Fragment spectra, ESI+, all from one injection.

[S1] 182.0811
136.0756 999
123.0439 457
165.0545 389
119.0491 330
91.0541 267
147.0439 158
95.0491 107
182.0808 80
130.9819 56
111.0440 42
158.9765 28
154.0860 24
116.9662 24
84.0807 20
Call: Ion formula C9H12NO3+; adduct and structure open. Class: Carboxylic acids and derivatives. Observed at 0.8 min.

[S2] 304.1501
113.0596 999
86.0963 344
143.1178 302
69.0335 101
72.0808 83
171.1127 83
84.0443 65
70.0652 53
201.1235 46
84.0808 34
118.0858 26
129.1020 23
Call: Likely formula C12H21N3O6 ([M+H]+, ion C12H22N3O6+). Observed at 0.8 min.

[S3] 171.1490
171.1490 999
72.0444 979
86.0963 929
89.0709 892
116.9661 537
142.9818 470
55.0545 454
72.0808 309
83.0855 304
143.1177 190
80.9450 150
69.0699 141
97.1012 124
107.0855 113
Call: Ion formula C9H19N2O+; adduct and structure open. Possibly formed in the source. Observed at 0.8 min.

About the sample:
Instrument: Q Exactive
Run details: method: C8 reverse phase, positive ESI, Q Exactive Plus, ddMS2; run type: pooled QC
Project: Mice GIMap Stomach Positive
Accession: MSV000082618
